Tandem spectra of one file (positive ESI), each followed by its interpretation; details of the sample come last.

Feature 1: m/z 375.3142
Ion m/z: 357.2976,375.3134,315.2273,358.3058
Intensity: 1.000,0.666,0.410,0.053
annotation: C21H41O4+ (loss of H2O),precursor,-,-
Interpretation: Likely formula C21H42O5 ([M+H]+, ion C21H43O5+). Retention time: 2.6 min.
Ranked candidates for C21H42O5 [M+H]+: [3-hydroxy-2,2-bis(hydroxymethyl)propyl] hexadecanoate, CCCCCCCCCCCCCCCC(=O)OCC(CO)(CO)CO: 0.20; something else: 0.80

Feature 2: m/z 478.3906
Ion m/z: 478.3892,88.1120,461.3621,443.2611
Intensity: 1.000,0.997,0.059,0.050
annotation: precursor,C5H14N+,C29H49O4+ (loss of NH3),-
Interpretation: Ion formula C29H52NO4+; adduct and structure open. Retention time: 3.1 min.

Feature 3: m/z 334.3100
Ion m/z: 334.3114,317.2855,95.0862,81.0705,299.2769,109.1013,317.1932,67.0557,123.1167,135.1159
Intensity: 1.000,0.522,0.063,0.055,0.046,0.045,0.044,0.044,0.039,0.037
annotation: precursor,C22H37O+ (loss of NH3),C7H11+,C6H9+,-,C8H13+,-,-,C9H15+,C10H15+
Interpretation: Ion formula C22H40NO+; adduct and structure open. Retention time: 3.3 min.

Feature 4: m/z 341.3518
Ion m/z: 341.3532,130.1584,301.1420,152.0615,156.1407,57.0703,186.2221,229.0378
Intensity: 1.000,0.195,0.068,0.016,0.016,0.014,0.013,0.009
annotation: precursor,C8H20N+,-,-,-,C4H9+,C12H28N+,-
Interpretation: Likely formula C21H44N2O ([M+H]+, ion C21H45N2O+). Class: Organic carbonic acids and derivatives. Retention time: 3.9 min.
Ranked candidates for C21H44N2O [M+H]+: 1,1-dibutyl-3-dodecylurea, CCCCCCCCCCCCNC(=O)N(CCCC)CCCC: 0.46; something else: 0.54

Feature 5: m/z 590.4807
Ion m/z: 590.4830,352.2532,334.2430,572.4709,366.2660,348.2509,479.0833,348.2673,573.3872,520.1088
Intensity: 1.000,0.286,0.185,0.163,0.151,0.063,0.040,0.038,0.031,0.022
annotation: precursor,C17H38NO4S+,C17H36NO3S+,C33H66NO4S+ (loss of H2O),C18H40NO4S+,-,-,-,-,-
Interpretation: Likely formula C33H67NO5S ([M+H]+, ion C33H68NO5S+). Retention time: 5.2 min.
Ranked candidates for C33H67NO5S [M+H]+: 2-(hexadecanoylamino)-3-hydroxyheptadecane-1-sulfonic acid, CCCCCCCCCCCCCCCC(=O)NC(CS(=O)(=O)O)C(O)CCCCCCCCCCCCCC: 0.46; CC(C)CCCCCCCCCCCCC(=O)NC(CS(=O)(=O)O)C(O)CCCCCCCCCCCC(C)C (in silico): 0.04; something else: 0.50

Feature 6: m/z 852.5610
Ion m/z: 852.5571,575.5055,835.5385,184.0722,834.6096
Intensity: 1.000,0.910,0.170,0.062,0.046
annotation: precursor,-,C43H80O13P+ (loss of NH3),C5H15NO4P+,-
Interpretation: Ion formula C43H83NO13P+; adduct and structure open. Class: Glycerophospholipids. Retention time: 5.4 min.

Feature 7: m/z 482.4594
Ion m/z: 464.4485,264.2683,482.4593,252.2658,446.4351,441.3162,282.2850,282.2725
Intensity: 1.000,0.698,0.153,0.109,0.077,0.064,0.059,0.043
annotation: C30H58NO2+ (loss of H2O),C18H34N+,precursor,-,-,-,-,-
Interpretation: [M+H]+ of C30H59NO3. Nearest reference: Cer 18:1;O2/12:0; the fit is partial. Retention time: 5.6 min.

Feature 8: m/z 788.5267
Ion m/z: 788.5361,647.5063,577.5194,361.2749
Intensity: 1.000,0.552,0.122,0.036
annotation: -,C43H67O4+,C37H69O4+,C23H37O3+
Interpretation: Fragments are those of a phosphatidylethanolamine. Mass fits PE 40:8, C45H74NO8P, as [M+H]+. Retention time: 6.0 min.

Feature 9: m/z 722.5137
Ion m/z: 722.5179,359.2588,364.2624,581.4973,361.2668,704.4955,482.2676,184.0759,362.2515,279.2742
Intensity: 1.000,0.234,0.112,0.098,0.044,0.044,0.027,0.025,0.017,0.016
annotation: precursor,C23H35O3+,-,C39H65O3+,-,C41H71NO6P+ (loss of H2O),C25H41NO6P+,C12H10NO+,-,-
Interpretation: Ion formula C41H73NO7P+; adduct and structure open. Retention time: 6.4 min.

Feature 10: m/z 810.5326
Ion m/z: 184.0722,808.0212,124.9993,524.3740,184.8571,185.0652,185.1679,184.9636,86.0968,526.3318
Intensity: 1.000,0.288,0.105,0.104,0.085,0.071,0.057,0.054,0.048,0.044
annotation: C5H15NO4P+,-,C2H6O4P+,-,-,C5H13O7+,-,-,C5H12N+,-
Interpretation: Ion formula C44H77NO10P+; adduct and structure open. Class: Glycerophospholipids. Retention time: 6.9 min.
Ranked candidates: CCCCCC=CCC1C=CC(=O)C1=CC1OC1CCCC(=O)OC(COC(=O)CCCCCCCCCCCCCCC)COP(=O)(O)OCC[N+](C)(C)C as [M]+: 0.09; CCC=CCC=CC=CC(O)CCCCCCCC(=O)OCC(COP(=O)(O)OCC[N+](C)(C)C)OC(=O)CCCCCCCCc1oc(CCC)c(C)c1C as [M+H]+: 0.05; CCC=CCC=CC=CC(O)CCCCCCCC(=O)OC(COC(=O)CCCCCCCCc1oc(CCC)c(C)c1C)COP(=O)(O)OCC[N+](C)(C)C as [M+H]+: 0.04; CCC=CCC(O)C=CC=CCCCCCCCC(=O)OCC(COP(=O)(O)OCC[N+](C)(C)C)OC(=O)CCCCCCCCc1oc(CCC)c(C)c1C as [M+H]+: 0.03; something else: 0.79

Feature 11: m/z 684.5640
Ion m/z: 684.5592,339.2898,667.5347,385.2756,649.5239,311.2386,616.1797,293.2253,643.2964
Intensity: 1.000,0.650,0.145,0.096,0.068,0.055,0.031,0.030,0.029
annotation: precursor,C21H39O3+,C43H71O5+ (loss of NH3),C25H37O3+,C43H69O4+ (loss of H2O + NH3),C22H31O+,-,C22H29+,-
Interpretation: Likely formula C43H70O5 ([M+NH4]+, ion C43H74NO5+). Class: Glycerolipids. Retention time: 7.6 min.

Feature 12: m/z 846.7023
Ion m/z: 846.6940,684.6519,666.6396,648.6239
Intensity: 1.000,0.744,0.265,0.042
annotation: precursor,C42H86NO5+,C42H84NO4+,C42H82NO3+
Interpretation: Likely formula C48H95NO10 ([M+H]+, ion C48H96NO10+). Retention time: 8.1 min.

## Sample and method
Organism: Mus musculus
Study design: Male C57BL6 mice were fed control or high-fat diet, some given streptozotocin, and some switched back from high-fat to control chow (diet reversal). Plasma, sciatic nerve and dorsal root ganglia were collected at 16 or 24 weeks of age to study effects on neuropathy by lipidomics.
Time: 24 weeks of age
Treatment: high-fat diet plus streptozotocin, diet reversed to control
Material: plasma
Strain: C57BL/6
Project: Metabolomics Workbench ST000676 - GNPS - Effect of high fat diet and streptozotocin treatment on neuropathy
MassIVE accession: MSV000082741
